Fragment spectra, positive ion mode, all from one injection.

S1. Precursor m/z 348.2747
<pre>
69.070   231 "C5H9+"
81.070   268 "C6H9+"
83.086   230 "C6H11+"
95.086   231 "C7H11+"
97.101   257 "C7H13+"
121.102   366 "C9H13+"
135.117   216 "C10H15+"
249.185   999 "C16H25O2+ (loss of C2H13NO3)"
250.188   192
281.211   570 "C17H29O3+ (loss of CH9NO2)"
</pre>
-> Likely formula C18H34O5 ([M+NH4]+, ion C18H38NO5+). Likely class: Fatty Acyls. (p = 0.93). RT = 5.1 min.
Chance of each structure for C18H34O5 [M+NH4]+: COC(=O)CCCCCCCC(O)CCCCCCC(=O)OC (in silico): 11%; COC(=O)CCCCCCCCC(O)CCCCCC(=O)OC (in silico): 3%; other: 86%

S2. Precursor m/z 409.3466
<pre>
81.070   613 "C6H9+"
95.086   999 "C7H11+"
107.086   574 "C8H11+"
109.101   860 "C8H13+"
119.086   559 "C9H11+"
121.102   558 "C9H13+"
133.102   416 "C10H13+"
135.117   444 "C10H15+"
147.117   374 "C11H15+"
409.346   647 "C29H45O+ precursor"
</pre>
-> Level 4: C29H45O+. RT = 5.0 min

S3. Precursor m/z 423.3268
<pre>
81.070   647 "C6H9+"
95.086   999 "C7H11+"
107.086   637 "C8H11+"
109.102   753 "C8H13+"
119.086   584 "C9H11+"
121.102   724 "C9H13+"
145.102   813 "C11H13+"
173.133   629 "C13H17+"
177.164   672 "C13H21+"
187.149   644 "C14H19+"
</pre>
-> Ion formula C29H43O2+; adduct and structure open. (p = 0.92). RT = 5.0 min

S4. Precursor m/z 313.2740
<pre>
55.055   428 "C4H7+"
67.055   425 "C5H7+"
69.070   999 "C5H9+"
81.070   825 "C6H9+"
83.086   977 "C6H11+"
95.086   878 "C7H11+"
97.101   968 "C7H13+"
109.101   566 "C8H13+"
121.102   461 "C9H13+"
135.117   374 "C10H15+"
</pre>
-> Ion formula C19H37O3+; adduct and structure open. Likely class: Fatty Acyls. (p = 1.00). RT = 5.1 min

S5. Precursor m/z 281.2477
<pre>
67.055   406 "C5H7+"
69.070   929 "C5H9+"
81.070   760 "C6H9+"
83.086   999 "C6H11+"
95.086   853 "C7H11+"
97.101   902 "C7H13+"
109.101   513 "C8H13+"
111.117   393 "C8H15+"
121.102   495 "C9H13+"
135.117   370 "C10H15+"
</pre>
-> Ion formula C18H33O2+; adduct and structure open. Likely class: Fatty Acyls. (p = 1.00). RT = 5.1 min

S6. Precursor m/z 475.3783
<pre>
81.070   437 "C6H9+"
95.086   999 "C7H11+"
107.086   492 "C8H11+"
109.101   683 "C8H13+"
119.086   357 "C9H11+"
121.102   506 "C9H13+"
133.102   380 "C10H13+"
135.117   601 "C10H15+"
149.133   352 "C11H17+"
161.133   349 "C12H17+"
</pre>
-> Ion formula C30H51O4+; adduct and structure open. Likely class: Prenol lipids. (p = 1.00). RT = 5.1 min

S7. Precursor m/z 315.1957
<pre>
145.065   35 "C10H9O+"
147.081   46 "C10H11O+"
171.081   35 "C12H11O+"
187.112   999 "C13H15O+"
188.116   144
199.112   80 "C14H15O+"
213.128   59 "C15H17O+"
227.143   59 "C16H19O+ (loss of C4H8O2)"
269.190   63 "C19H25O+ (loss of CH2O2)"
315.196   478 "C20H27O3+ precursor"
</pre>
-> 1,4a-dimethyl-9-oxo-7-propan-2-yl-3,4,10,10a-tetrahydro-2H-phenanthrene-1-carboxylic acid, C20H26O3, [M+H]+, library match (level 2). SMILES CC(C)c1ccc2c(c1)C(=O)CC1C(C)(C(=O)O)CCCC21C. RT = 5.1 min

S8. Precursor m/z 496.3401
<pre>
60.081   59 "C3H10N+"
86.097   197 "C5H12N+"
95.086   32
104.107   924 "C5H14NO+"
105.111   54
125.000   68 "C2H6O4P+"
184.074   999 "C5H15NO4P+"
185.077   55
478.329   43 "C24H49NO6P+ (loss of H2O)"
496.340   101 "C24H51NO7P+ precursor"
</pre>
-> Level 3: LPC 16:0 | C24H50NO7P | [M+H]+. The spectrum gives chain length, not branching or attachment site. RT = 5.1 min

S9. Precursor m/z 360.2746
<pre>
81.070   234 "C6H9+"
95.086   215 "C7H11+"
109.101   183 "C8H13+"
121.102   227 "C9H13+"
137.060   130 "C8H9O2+"
153.091   137 "C9H13O2+"
275.201   522 "C18H27O2+ (loss of CH11NO3)"
293.211   999 "C18H29O3+ (loss of CH9NO2)"
294.215   219
325.238   372 "C19H33O4+ (loss of H2O + NH3)"
</pre>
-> Ion formula C19H38NO5+; adduct and structure open. (p = 1.00). RT = 5.1 min

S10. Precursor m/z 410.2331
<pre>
81.070   178 "C6H9+"
95.086   222 "C7H11+"
109.101   177 "C8H13+"
149.096   830 "C10H13O+"
170.118   228 "C9H16NO2+"
175.112   346 "C12H15O+"
189.128   999 "C13H17O+"
364.227   607 "C24H30NO2+ (loss of CH2O2)"
365.231   165
392.222   313 "C25H30NO3+ (loss of H2O)"
</pre>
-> Ion formula C25H32NO4+; adduct and structure open. (p = 0.98). RT = 5.1 min

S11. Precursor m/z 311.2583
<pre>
67.055   512 "C5H7+"
69.070   201 "C5H9+"
81.070   966 "C6H9+"
83.086   200 "C6H11+"
93.070   195 "C7H9+"
95.086   999 "C7H11+"
109.101   547 "C8H13+"
121.101   322 "C9H13+"
123.117   259 "C9H15+"
135.117   242 "C10H15+"
</pre>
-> Ion formula C19H35O3+; adduct and structure open. Likely class: Fatty Acyls. (p = 1.00). RT = 5.1 min

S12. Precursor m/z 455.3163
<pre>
95.086   236 "C7H11+"
107.086   200 "C8H11+"
109.101   155 "C8H13+"
111.081   540 "C7H11O+"
119.086   149 "C9H11+"
121.102   156 "C9H13+"
123.081   999 "C8H11O+"
133.102   143 "C10H13+"
149.096   217 "C10H13O+"
187.149   149 "C14H19+"
</pre>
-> Likely formula C29H42O4 ([M+H]+, ion C29H43O4+). (p = 0.74). RT = 5.1 min

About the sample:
Source: Mus musculus
Instrument: Q Exactive
Material: feces
Dataset: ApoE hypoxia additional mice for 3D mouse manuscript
